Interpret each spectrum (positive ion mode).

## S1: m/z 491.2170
- high [over 30%]: 229.155 [C11H21N2O3+] 182.045 [C8H8NO4+]
- mid [5 to 30%]: 263.070 171.077 [C7H11N2O3+] 86.097 [C5H12N+] 246.043 [C9H12NO5S+] 183.150 [C10H19N2O+] 166.053 [C5H12NO3S+] 235.075
- low [up to 5%]: 102.055 [C4H8NO2+] 101.024 154.050 409.209 116.070
Annotation: The ion is C20H35N4O8S+. Class: Polypeptides. Retention time: 1.6 min.

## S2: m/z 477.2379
- high [over 30%]: 229.155 [C11H21N2O3+] 214.053 [C9H12NO3S+]
- mid [5 to 30%]: 151.063 [C8H9NO2+•] 249.090 150.055 [C8H8NO2+] 157.097 [C7H13N2O2+] 168.066 [C8H10NO3+] 124.039 [C6H6NO2+]
- low [up to 5%]: 477.237 [precursor] 183.149 185.092 188.037 101.071 205.064
Annotation: The ion is C20H37N4O7S+. Class: Polypeptides. Retention time: 1.6 min.

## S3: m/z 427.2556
- high [over 30%]: 217.119 [C9H17N2O4+] 314.171 [C14H24N3O5+] 183.149 [C10H19N2O+] 211.144 [C11H19N2O2+] 86.097 [C5H12N+]
- mid [5 to 30%]: 427.255 [precursor] 98.060 [C5H8NO+] 126.055 [C6H8NO2+] 195.113 [C10H15N2O2+]
- low [up to 5%]: 199.108 [C9H15N2O3+] 296.160 308.196 167.154 409.244
Annotation: Ion C20H35N4O6+, likely [M+H]+ of C20H34N4O6; structure open. Class: Polypeptides. Retention time: 1.6 min.
Possible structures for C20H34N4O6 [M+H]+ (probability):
- CC(C)CC(N)C(=O)N1CCCC1C(=O)N1CCCC1C(=O)NC(C(=O)O)C(C)O (in silico) (12%)
- CCC(C)C(N)C(=O)N1CCCC1C(=O)N1CCCC1C(=O)NC(C(=O)O)C(C)O (in silico) (8%)
- other (80%)

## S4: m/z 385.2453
- high [over 30%]: 286.176 [C13H24N3O4+] 183.149 [C10H19N2O+] 197.128 [C10H17N2O2+] 385.245 [precursor] 211.144 [C11H19N2O2+] 169.134 [C9H17N2O+] 86.097 [C5H12N+]
- mid [5 to 30%]: 189.123 [C8H17N2O3+] 310.212 [C16H28N3O3+] 98.060 [C5H8NO+]
- low [up to 5%]: 126.055 [C6H8NO2+] 110.071 [C5H8N3+] 215.139 84.045
Annotation: Ion C18H33N4O5+, likely [M+H]+ of C18H32N4O5; structure open. Class: Polypeptides. Retention time: 1.7 min.
Possible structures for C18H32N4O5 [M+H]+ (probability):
- CC(C)CC(NC(=O)C1CCCN1C(=O)C(N)C(C)C)C(=O)NCC(=O)O (in silico) (15%)
- CCC(C)C(NC(=O)C1CCCN1C(=O)C(N)C(C)C)C(=O)NCC(=O)O (in silico) (4%)
- other (81%)

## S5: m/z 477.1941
- high [over 30%]: 477.196 [precursor] 378.127 [C15H21N3NaO7+] 237.121 [C10H18N2NaO3+]
- mid [5 to 30%]: 263.064 [C10H12N2NaO5+] 281.074 [C10H14N2NaO6+] 235.069 [C9H12N2NaO4+] 138.053 [C5H9NNaO2+] 229.155 [C11H21N2O3+]
- low [up to 5%]: 140.068 [C5H11NNaO2+] 249.088 360.116 [C15H19N3NaO6+] 214.054 151.063 110.071
Annotation: Ion C20H30N4NaO8+, likely [M+Na]+ of C20H30N4O8; structure open. Class: Polypeptides. Retention time: 1.7 min.
Possible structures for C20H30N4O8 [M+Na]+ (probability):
- CC(C)C(NC(=O)C1CCCN1C(=O)C(CCC(=O)O)NC(=O)C1CCC(=O)N1)C(=O)O (in silico) (21%)
- other (79%)

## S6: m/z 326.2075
- high [over 30%]: 183.149 [C10H19N2O+] 211.144 [C11H19N2O2+] 116.071 [C5H10NO2+]
- mid [5 to 30%]: 229.155 [C11H21N2O3+] 326.207 [precursor] 86.097 [C5H12N+]
- low [up to 5%]: 213.124 126.055 98.060 114.091
Annotation: Ion C16H28N3O4+, likely [M+H]+ of C16H27N3O4; structure open. Retention time: 1.8 min.
Possible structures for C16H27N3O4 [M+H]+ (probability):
- Pro-Ile-Pro, CCC(C)C(NC(=O)C1CCCN1)C(=O)N1CCCC1C(=O)O (47%)
- Pro-Leu-Pro, CC(C)CC(NC(=O)C1CCCN1)C(=O)N1CCCC1C(=O)O (14%)
- other (39%)

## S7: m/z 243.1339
- high [over 30%]: 86.097 [C5H12N+] 197.129 [C10H17N2O2+] 225.124 [C11H17N2O3+] 84.045 [C4H6NO+]
- mid [5 to 30%]: 129.066 [C5H9N2O2+] 141.066 [C6H9N2O2+] 116.071 [C5H10NO2+]
- low [up to 5%]: 132.102 [C6H14NO2+] 243.130 130.086 113.071 105.070 152.107 169.134
Annotation: The ion is C11H19N2O4+. Class: Carboxylic acids and derivatives. Retention time: 1.8 min.

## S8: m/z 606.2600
- high [over 30%]: 245.077 [C9H13N2O6+] 203.103 [C8H15N2O4+] 231.098 [C9H15N2O5+] 217.083 [C8H13N2O5+] 346.124 [C13H20N3O8+] 245.132 [C19H17+] 244.130 [C10H18N3O4+] 140.071 [C7H10NO2+]
- mid [5 to 30%]: 102.055 [C4H8NO2+] 243.135 [C11H19N2O4+] 246.135 84.045 [C4H6NO+] 475.169 147.076 [C5H11N2O3+]
Annotation: Ion C24H40N5O13+, likely [M+H]+ of C24H39N5O13; structure open. Retention time: 1.8 min.

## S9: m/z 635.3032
- high [over 30%]: 136.076 [C8H10NO+] 215.139 [C10H19N2O3+] 181.097 [C9H13N2O2+] 292.129 [C14H18N3O4+] 341.183 [C15H25N4O5+]
- mid [5 to 30%]: 421.172 [C19H25N4O7+] 118.086 [C5H12NO2+] 244.129 [C10H18N3O4+] 275.102 [C14H15N2O4+] 209.092 [C10H13N2O3+] 326.171 [C15H24N3O5+] 344.181 [C15H26N3O6+] 147.076 [C5H11N2O3+] 258.108
Annotation: Ion C29H43N6O10+, likely [M+H]+ of C29H42N6O10; structure open. Class: Carboxylic acids and derivatives. Retention time: 1.8 min.
Possible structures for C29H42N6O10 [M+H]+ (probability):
- CC(C)C(NC(=O)C1CCCN1C(=O)C(CCC(=O)O)NC(=O)C(CCC(N)=O)NC(=O)C(N)Cc1ccc(O)cc1)C(=O)O (in silico) (23%)
- other (77%)

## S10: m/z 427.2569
- high [over 30%]: 314.171 [C14H24N3O5+] 217.119 [C9H17N2O4+] 183.149 [C10H19N2O+] 211.144 [C11H19N2O2+] 86.097 [C5H12N+] 427.257 [precursor]
- mid [5 to 30%]: 126.055 [C6H8NO2+] 98.060 [C5H8NO+] 195.113 [C10H15N2O2+] 199.108 [C9H15N2O3+]
- low [up to 5%]: 229.155 [C11H21N2O3+] 171.113 84.081 213.123
Annotation: Ion C20H35N4O6+, likely [M+H]+ of C20H34N4O6; structure open. Class: Polypeptides. Retention time: 1.8 min.
Possible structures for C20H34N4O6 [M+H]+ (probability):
- CC(C)CC(N)C(=O)N1CCCC1C(=O)N1CCCC1C(=O)NC(C(=O)O)C(C)O (in silico) (12%)
- CCC(C)C(N)C(=O)N1CCCC1C(=O)N1CCCC1C(=O)NC(C(=O)O)C(C)O (in silico) (8%)
- other (80%)

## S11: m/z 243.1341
- high [over 30%]: 86.097 [C5H12N+] 132.102 [C6H14NO2+] 84.045 [C4H6NO+] 197.128 [C10H17N2O2+]
- mid [5 to 30%]: 243.134 [precursor] 129.066 [C5H9N2O2+] 141.066 [C6H9N2O2+]
- low [up to 5%]: 225.124 113.071 84.081 152.107
Annotation: The ion is C11H19N2O4+. Class: Carboxylic acids and derivatives. Possibly formed in the source. Retention time: 1.9 min.

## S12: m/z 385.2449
- high [over 30%]: 215.139 [C10H19N2O3+]
- mid [5 to 30%]: 155.082 [C7H11N2O2+] 272.160 [C12H22N3O4+] 127.087 [C6H11N2O+] 86.097 [C5H12N+] 169.134 [C9H17N2O+]
- low [up to 5%]: 385.246 [precursor] 268.166 171.113 339.240 229.154 254.150 143.118 255.133
Annotation: The ion is C18H33N4O5+. Class: Polypeptides. Retention time: 2.0 min.

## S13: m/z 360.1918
- high [over 30%]: 217.134 [C13H17N2O+] 245.128 [C14H17N2O2+] 263.139 [C14H19N2O3+] 116.071 [C5H10NO2+]
- mid [5 to 30%]: 120.081 [C8H10N+] 360.192 [precursor]
- low [up to 5%]: 126.055 98.060 195.113 148.076 247.110
Annotation: The ion is C19H26N3O4+. Class: Polypeptides. Retention time: 2.0 min.

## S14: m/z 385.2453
- high [over 30%]: 229.155 [C11H21N2O3+] 215.139 [C10H19N2O3+]
- mid [5 to 30%]: 155.082 [C7H11N2O2+] 129.102 [C6H13N2O+] 127.087 [C6H11N2O+] 86.097 [C5H12N+] 272.160 [C12H22N3O4+] 143.118 [C7H15N2O+] 286.175 [C13H24N3O4+] 183.150 [C10H19N2O+]
- low [up to 5%]: 128.107 [C7H14NO+] 169.134 [C9H17N2O+] 385.246 [precursor] 132.102
Annotation: Ion C18H33N4O5+, likely [M+H]+ of C18H32N4O5; structure open. Class: Polypeptides. Retention time: 2.1 min.
Possible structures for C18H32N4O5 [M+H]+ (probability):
- CCC(C)C(NC(=O)C1CCCN1C(=O)CNC(=O)C(N)C(C)C)C(=O)O (in silico) (12%)
- CC(C)CC(NC(=O)C1CCCN1C(=O)CNC(=O)C(N)C(C)C)C(=O)O (in silico) (7%)
- other (81%)

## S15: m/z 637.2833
- high [over 30%]: 350.171 [C17H24N3O5+] 185.092 [C8H13N2O3+] 217.082 [C8H13N2O5+] 157.097 [C7H13N2O2+]
- mid [5 to 30%]: 253.118 [C12H17N2O4+] 421.208 166.086 [C9H12NO2+] 189.087 [C7H13N2O4+] 171.077 [C7H11N2O3+] 288.119 [C11H18N3O6+] 141.102 [C7H13N2O+] 169.097 [C8H13N2O2+] 120.081 [C8H10N+] 332.160 [C17H22N3O4+]
Annotation: Ion C28H41N6O11+, likely [M+H]+ of C28H40N6O11; structure open. Class: Polypeptides. Retention time: 2.2 min.
Possible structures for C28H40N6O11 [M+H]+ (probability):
- CC(NC(=O)C(CC(=O)O)NC(=O)C(N)C(C)O)C(=O)N1CCCC1C(=O)NC(CO)C(=O)NC(Cc1ccccc1)C(=O)O (in silico) (10%)
- other (90%)

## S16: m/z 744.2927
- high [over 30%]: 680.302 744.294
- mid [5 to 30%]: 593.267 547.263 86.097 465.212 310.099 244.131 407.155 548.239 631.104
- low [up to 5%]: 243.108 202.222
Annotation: No annotation. Retention time: 2.2 min.

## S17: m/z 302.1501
- high [over 30%]: 159.092 [C10H11N2+] 285.123 [C16H17N2O3+] 302.150 [precursor] 86.097
- mid [5 to 30%]: 170.060 [C11H8NO+] 188.071 132.081 [C9H10N+] 116.071 205.097 114.055 144.081 [C10H10N+] 130.065 284.112 189.124
Annotation: Level 3: C16H19N3O3 | [M+H]+ | trp-pro or isomer | NC(Cc1c[nH]c2ccccc12)C(=O)N1CCCC1C(=O)O. Class: Organic acids and derivatives / Carboxylic acids and derivatives. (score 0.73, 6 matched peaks). Retention time: 2.2 min.

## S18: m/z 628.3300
- high [over 30%]: 415.219 [C18H31N4O7+] 284.124 [C12H18N3O5+] 155.082 [C7H11N2O2+]
- mid [5 to 30%]: 243.134 [C11H19N2O4+] 186.124 [C8H16N3O2+] 127.087 [C6H11N2O+] 187.072 [C7H11N2O4+] 197.128 [C10H17N2O2+] 256.129 [C11H18N3O4+] 302.135 [C12H20N3O6+] 397.208
- low [up to 5%]: 132.102 [C6H14NO2+] 318.167 102.055
Annotation: Ion C27H46N7O10+, likely [M+H]+ of C27H45N7O10; structure open. Retention time: 2.2 min.
Possible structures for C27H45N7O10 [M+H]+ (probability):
- CCC(C)C(NC(=O)C(CCC(=O)O)NC(=O)CNC(=O)C1CCCN1C(=O)C(NC(=O)C(N)CC(N)=O)C(C)C)C(=O)O (in silico) (8%)
- CC(C)CC(NC(=O)C(CCC(=O)O)NC(=O)CNC(=O)C1CCCN1C(=O)C(NC(=O)C(N)CC(N)=O)C(C)C)C(=O)O (in silico) (3%)
- other (89%)

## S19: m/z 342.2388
- high [over 30%]: 229.155 [C11H21N2O3+]
- mid [5 to 30%]: 342.239 [precursor] 86.097 [C5H12N+] 183.149 [C10H19N2O+] 211.144 [C11H19N2O2+]
- low [up to 5%]: 98.060 [C5H8NO+] 132.102 [C6H14NO2+] 126.055 [C6H8NO2+]
Annotation: [M+H]+, C17H31N3O4, CCC(C)C(N)C(=O)N1CCCC1C(=O)NC(C(=O)O)C(C)CC, diprotin A [level 2] Isomers are not excluded. (Organic acids and derivatives > Carboxylic acids and derivatives). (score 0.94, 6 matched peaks). Retention time: 2.2 min.

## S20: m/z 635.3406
- high [over 30%]: 314.171 [C14H24N3O5+] 217.119 [C9H17N2O4+]
- mid [5 to 30%]: 86.097 [C5H12N+] 296.160 [C14H22N3O4+] 427.255 [C20H35N4O6+] 211.144 [C11H19N2O2+] 126.055 [C6H8NO2+] 195.113 [C10H15N2O2+] 391.234 419.229 199.108 [C9H15N2O3+]
- low [up to 5%]: 183.149 [C10H19N2O+] 98.060 [C5H8NO+] 617.330 [C30H45N6O8+]
Annotation: Ion C30H47N6O9+, likely [M+H]+ of C30H46N6O9; structure open. Class: Polypeptides. Retention time: 2.2 min.
Possible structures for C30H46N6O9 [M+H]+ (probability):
- CC(C)CC(NC(=O)C1CCCN1C(=O)C1CCC(=O)N1)C(=O)N1CCCC1C(=O)N1CCCC1C(=O)NC(C(=O)O)C(C)O (in silico) (13%)
- CCC(C)C(NC(=O)C1CCCN1C(=O)C1CCC(=O)N1)C(=O)N1CCCC1C(=O)N1CCCC1C(=O)NC(C(=O)O)C(C)O (in silico) (3%)
- other (84%)

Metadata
Organism: Bacillus
Acquired on: Q Exactive
Run details: medium: M solid medium; setting: 30 C incubation; strain: 6639
Data set: Bacillus 6639
Tags: Bacillus 6639
